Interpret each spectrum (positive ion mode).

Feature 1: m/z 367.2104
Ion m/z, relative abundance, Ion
93.0699, 20, C7H9+
95.0859, 30, C7H11+
107.0855, 98, C8H11+
121.1011, 25, C9H13+
145.1010, 23, C11H13+
149.0956, 96, C10H13O+
159.1165, 13, C12H15+
167.1061, 71, C10H15O2+
189.1635, 32, C14H21+
199.1477, 29, C15H19+
201.1267, 21, C14H17O+
217.1579, 25, C15H21O+
219.1374, 32, C14H19O2+
227.1420, 20, 
241.1942, 13, C18H25+
257.1898, 35, C18H25O+
259.2059, 22, C18H27O+
267.1735, 30, C19H23O+
269.1893, 54, C19H25O+
285.1837, 100, C19H25O2+
286.1881, 28, 
287.1990, 67, C19H27O2+
297.1829, 38, 
303.1945, 60, C19H27O3+
313.1766, 19, 
315.1951, 33, 
331.1899, 35, C20H27O4+
333.2057, 27, 
Identity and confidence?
Composition C20H31O6+; not identified further. Estimated probability 1.00. Elutes at 515 s.

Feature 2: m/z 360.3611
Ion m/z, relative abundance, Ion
58.0657, 4, C3H8N+
81.0702, 8, C6H9+
90.8627, 3, 
91.0546, 39, C7H7+
93.0700, 5, C7H9+
95.0860, 15, C7H11+
105.0339, 8, 
107.0858, 5, C8H11+
109.1013, 6, C8H13+
111.0810, 4, 
119.0855, 66, C9H11+
121.1010, 4, C9H13+
123.1164, 4, C9H15+
133.1012, 5, C10H13+
137.0594, 9, 
137.0959, 7, 
138.0627, 4, 
148.8178, 4, 
150.1145, 4, 
159.1168, 5, C12H15+
163.0750, 21, 
163.1101, 4, 
179.0704, 4, 
219.1033, 4, 
240.2687, 7, C16H34N+
268.2996, 24, C18H38N+
273.2199, 8, 
360.3610, 100, C25H46N+ (precursor)
What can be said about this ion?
Composition C25H46N+; not identified further. Class: Benzene and substituted derivatives. Estimated probability 1.00. Elutes at 520 s.

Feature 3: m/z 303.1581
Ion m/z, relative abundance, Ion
69.0704, 42, C5H9+
75.0266, 18, 
81.0702, 7, C6H9+
85.0653, 6, C5H9O+
93.0370, 8, 
93.0702, 7, C7H9+
95.0857, 8, C7H11+
109.1012, 7, C8H13+
111.1169, 48, C8H15+
147.0804, 8, C10H11O+
175.0749, 100, C11H11O2+
176.0785, 8, 
187.0751, 12, C12H11O2+
187.1117, 7, C13H15O+
225.1266, 9, C16H17O+
242.2299, 8, 
243.1370, 7, C16H19O2+
257.1533, 12, C17H21O2+
257.1887, 7, 
267.1744, 7, 
285.1856, 8, 
286.2186, 72, 
303.1586, 16, C18H23O4+ (precursor)
Identity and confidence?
Composition C18H23O4+; not identified further. Estimated probability 0.94. Elutes at 526 s.

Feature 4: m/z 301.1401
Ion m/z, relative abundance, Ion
67.0548, 16, C5H7+
85.0651, 45, C5H9O+
95.0858, 57, C7H11+
104.0706, 42, 
105.0702, 19, C8H9+
107.0857, 20, C8H11+
109.1013, 58, C8H13+
121.1011, 35, C9H13+
123.1171, 55, C9H15+
131.0853, 52, C10H11+
133.1009, 100, C10H13+
147.0802, 73, C10H11O+
147.1165, 43, C11H15+
159.1167, 34, C12H15+
173.1323, 58, C13H17+
199.1483, 18, C15H19+
213.1267, 74, C15H17O+
217.1219, 17, C14H17O2+
223.1107, 17, C16H15O+
241.1212, 75, C16H17O2+
241.1583, 19, 
255.1012, 64, 
255.1745, 37, 
255.2097, 78, 
265.1576, 39, 
273.1117, 36, 
283.1685, 48, 
301.1404, 36, C16H22NaO4+ (precursor)
Annotation?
C16H22NaO4+; most likely C16H22O4 as [M+Na]+. No structure assigned. Estimated probability 1.00. Elutes at 531 s.
Candidates for C16H22O4 [M+Na]+, with the chance of each: Octyl hydrogen phthalate, CCCCCCCCOC(=O)c1ccccc1C(=O)O: 14%; 7-[4-(2-carboxyethyl)phenyl]heptanoic acid, O=C(O)CCCCCCc1ccc(CCC(=O)O)cc1: 3%; not listed: 83%

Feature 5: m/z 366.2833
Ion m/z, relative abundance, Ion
61.0289, 4, C2H5O2+
69.0340, 19, C4H5O+
85.0287, 100, C4H5O2+
97.0285, 30, C5H5O2+
99.0441, 8, C5H7O2+
107.0857, 9, C8H11+
109.0285, 11, C6H5O2+
127.0390, 16, C6H7O3+
145.0494, 11, C6H9O4+
257.1891, 8, 
267.1745, 4, 
285.1839, 26, 
303.1935, 12, 
331.1869, 7, 
349.1992, 15, 
What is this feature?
C18H40NO6+; most likely C18H36O6 as [M+NH4]+. No structure assigned. Estimated probability 0.98. Elutes at 534 s.
Candidates for C18H36O6 [M+NH4]+, with the chance of each: Lauryl glucoside, CCCCCCCCCCCCOC1OC(CO)C(O)C(O)C1O: 25%; not listed: 75%

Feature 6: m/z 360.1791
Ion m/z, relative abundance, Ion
81.0704, 5, C6H9+
91.0545, 7, C7H7+
95.0859, 7, C7H11+
105.0697, 5, C8H9+
107.0855, 6, C8H11+
109.1015, 7, C8H13+
119.0861, 5, C9H11+
121.1012, 8, C9H13+
125.0955, 5, C8H13O+
135.0802, 4, C9H11O+
163.0754, 21, C10H11O2+
167.1065, 4, C10H15O2+
211.1121, 16, C15H15O+
225.1656, 4, 
241.1597, 6, C17H21O+
251.1430, 8, C18H19O+
269.1525, 100, C18H21O2+
270.1561, 7, 
271.1684, 16, C18H23O2+
287.1630, 68, C18H23O3+
288.1684, 8, 
297.1459, 6, 
315.1579, 6, C19H23O4+
325.1416, 95, C20H21O4+
326.1451, 14, 
343.1529, 54, C20H23O5+
344.1552, 7, 
357.8120, 4, 
Which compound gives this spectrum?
C20H26NO5+; most likely C20H22O5 as [M+NH4]+. No structure assigned. Estimated probability 0.96. Elutes at 537 s.

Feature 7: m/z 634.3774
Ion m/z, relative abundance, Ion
81.0704, 7, C6H9+
97.1016, 9, C7H13+
121.1006, 9, C9H13+
125.0962, 30, C8H13O+
136.9451, 6, 
139.1106, 8, C9H15O+
153.0907, 12, C9H13O2+
155.1241, 5, 
171.1017, 45, C9H15O3+
185.1165, 11, C10H17O3+
189.1120, 23, C9H17O4+
203.1273, 10, C10H19O4+
227.1271, 100, C12H19O4+
241.1428, 37, C13H21O4+
245.1372, 7, C12H21O5+
282.1557, 6, C11H24NO7+
397.2197, 10, C21H33O7+
406.8288, 7, 
411.2372, 27, C22H35O7+
429.2451, 9, C22H37O8+
455.7596, 8, 
524.5762, 7, 
595.0353, 7, 
What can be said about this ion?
C31H56NO12+; most likely C31H52O12 as [M+NH4]+. No structure assigned. Estimated probability 0.97. Elutes at 552 s.

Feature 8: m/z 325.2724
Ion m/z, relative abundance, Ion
55.0548, 8, C4H7+
57.0704, 7, C4H9+
67.0548, 52, C5H7+
69.0704, 12, C5H9+
79.0547, 10, C6H7+
81.0703, 87, C6H9+
83.0859, 23, C6H11+
91.0544, 18, C7H7+
93.0701, 24, C7H9+
95.0857, 100, C7H11+
97.1016, 22, C7H13+
105.0704, 9, C8H9+
107.0858, 22, C8H11+
109.1011, 53, C8H13+
119.0855, 10, C9H11+
121.1010, 41, C9H13+
123.1167, 30, C9H15+
133.1008, 37, C10H13+
135.1168, 33, C10H15+
137.1318, 7, C10H17+
147.1168, 20, C11H15+
149.1326, 12, C11H17+
161.1326, 18, C12H17+
163.1478, 18, C12H19+
175.1480, 12, C13H19+
189.1636, 8, 
245.2254, 43, C18H29+
263.2371, 34, C18H31O+
Best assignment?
Composition C20H37O3+; not identified further. Estimated probability 0.99. Elutes at 599 s.

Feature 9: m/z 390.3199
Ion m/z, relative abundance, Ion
57.0705, 26, C4H9+
67.0548, 51, C5H7+
69.0704, 37, C5H9+
71.0860, 22, C5H11+
75.0265, 16, 
79.0546, 16, C6H7+
81.0702, 96, C6H9+
83.0860, 43, C6H11+
93.0701, 23, C7H9+
95.0857, 100, C7H11+
97.1014, 33, C7H13+
109.1012, 74, C8H13+
119.0857, 18, C9H11+
121.1009, 46, C9H13+
123.1167, 34, C9H15+
133.1012, 31, C10H13+
135.1169, 22, C10H15+
139.1117, 23, C9H15O+
147.1164, 27, C11H15+
149.0229, 96, 
161.1322, 31, C12H17+
163.1481, 22, C12H19+
175.1481, 21, C13H19+
229.1420, 25, 
245.2251, 78, C18H29+
263.2355, 55, C18H31O+
337.2718, 16, C21H37O3+
355.2823, 52, C21H39O4+
Identity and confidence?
C21H44NO5+; most likely C21H40O5 as [M+NH4]+. No structure assigned. Estimated probability 0.93. Elutes at 600 s.

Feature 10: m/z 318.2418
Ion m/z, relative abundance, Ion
75.0265, 7, 
109.1013, 17, C8H13+
131.0855, 10, C10H11+
133.1007, 49, C10H13+
147.1163, 12, C11H15+
159.1163, 12, C12H15+
173.1318, 100, C13H17+
174.1359, 10, 
185.1318, 4, C14H17+
255.2102, 32, C19H27+
Annotation?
Composition C20H32NO2+; not identified further. Estimated probability 1.00. Elutes at 609 s.

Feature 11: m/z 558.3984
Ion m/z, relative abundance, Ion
67.0548, 9, C5H7+
79.0550, 6, C6H7+
81.0703, 24, C6H9+
83.0859, 19, C6H11+
93.0700, 7, C7H9+
95.0859, 24, C7H11+
97.1014, 10, C7H13+
107.0858, 8, C8H11+
109.1016, 17, C8H13+
121.1010, 10, C9H13+
125.0961, 24, C8H13O+
135.1162, 9, C10H15+
149.1325, 5, C11H17+
167.1455, 5, 
171.1014, 30, C9H15O3+
183.1374, 7, C11H19O2+
189.1122, 17, C9H17O4+
227.1269, 100, C12H19O4+
233.2266, 19, C17H29+
243.2099, 6, C18H27+
245.1377, 49, C12H21O5+
250.8005, 6, 
251.2352, 8, C17H31O+
261.2219, 7, C18H29O+
279.2314, 6, C18H31O2+
455.7237, 6, 
504.1959, 6, 
531.1569, 5, 
Identity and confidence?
C30H56NO8+; most likely C30H52O8 as [M+NH4]+. No structure assigned. Estimated probability 0.92. Elutes at 630 s.

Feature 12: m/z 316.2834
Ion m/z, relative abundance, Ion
55.0549, 34, C4H7+
57.0706, 35, C4H9+
67.0547, 62, C5H7+
69.0704, 98, C5H9+
71.0861, 21, C5H11+
81.0703, 92, C6H9+
83.0858, 73, C6H11+
91.0545, 23, C7H7+
93.0702, 28, C7H9+
95.0857, 94, C7H11+
97.1015, 78, C7H13+
107.0857, 25, C8H11+
109.1012, 100, C8H13+
111.1171, 21, C8H15+
119.0857, 28, C9H11+
121.1013, 43, C9H13+
123.1170, 25, C9H15+
133.1011, 48, C10H13+
135.1167, 24, C10H15+
137.0961, 21, C9H13O+
147.1163, 40, C11H15+
149.1325, 31, C11H17+
155.1066, 27, C9H15O2+
161.1326, 27, C12H17+
175.1480, 29, 
187.1113, 96, 
245.2256, 41, C18H29+
263.2371, 19, C18H31O+
Identity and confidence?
Composition C18H38NO3+; not identified further. Estimated probability 1.00. Elutes at 643 s.
Candidates for C18H34O3 [M+NH4]+, with the chance of each: FA 18:1+1O, CCCCCCCCC1OC1CCCCCCCC(=O)O: 48%; not listed: 52%

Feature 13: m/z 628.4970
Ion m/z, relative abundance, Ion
57.0704, 18, C4H9+
71.0860, 9, C5H11+
85.1012, 5, C6H13+
87.0446, 6, C4H7O2+
89.0599, 100, C4H9O2+
97.1011, 4, C7H13+
133.0856, 44, C6H13O3+
177.1112, 6, C8H17O4+
212.1303, 4, 
463.5559, 5, 
What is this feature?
C32H70NO10+; most likely C32H66O10 as [M+NH4]+. No structure assigned. Class: Organooxygen compounds. Estimated probability 0.95. Elutes at 651 s.
Candidates for C32H66O10 [M+NH4]+, with the chance of each: CCCCCCCCCCCCCCOCCOCCOCCOCCOCCOCCOCCOCCOCCO: 50%; not listed: 50%

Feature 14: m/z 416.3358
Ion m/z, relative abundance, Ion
57.0704, 7, C4H9+
61.0541, 6, 
67.0545, 10, C5H7+
69.0704, 15, C5H9+
79.0688, 7, 
81.0702, 16, C6H9+
95.0858, 28, C7H11+
97.0649, 100, C6H9O+
109.1013, 11, C8H13+
125.0594, 68, C7H9O2+
143.0702, 46, C7H11O3+
412.8125, 9, 
What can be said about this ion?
C23H46NO5+; most likely C23H42O5 as [M+NH4]+. No structure assigned. Estimated probability 0.94. Elutes at 705 s.

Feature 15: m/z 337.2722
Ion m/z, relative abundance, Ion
55.0549, 29, C4H7+
57.0342, 8, C3H5O+
67.0548, 64, C5H7+
69.0705, 58, C5H9+
71.0861, 8, C5H11+
79.0549, 19, C6H7+
81.0703, 94, C6H9+
83.0861, 44, C6H11+
91.0547, 11, C7H7+
93.0703, 30, C7H9+
95.0858, 100, C7H11+
97.0652, 8, C6H9O+
97.1017, 38, C7H13+
105.0702, 11, C8H9+
107.0859, 22, C8H11+
109.1013, 45, C8H13+
111.0810, 8, C7H11O+
119.0858, 10, C9H11+
121.1013, 22, C9H13+
123.1169, 20, C9H15+
133.1009, 10, C10H13+
135.1169, 20, C10H15+
147.1170, 8, C11H15+
149.1329, 21, C11H17+
163.1486, 10, C12H19+
214.9179, 10, 
308.8990, 21, 
337.2714, 33, C21H37O3+ (precursor)
Best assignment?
[M+H-H2O]+ of MG 18:2, C21H38O4. Estimated probability 0.90. Elutes at 857 s.

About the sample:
The study covers: Bacteria, Fungi
Instrument: Q Exactive Plus
Setting: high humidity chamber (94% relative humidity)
Material: building material coupon swab
Data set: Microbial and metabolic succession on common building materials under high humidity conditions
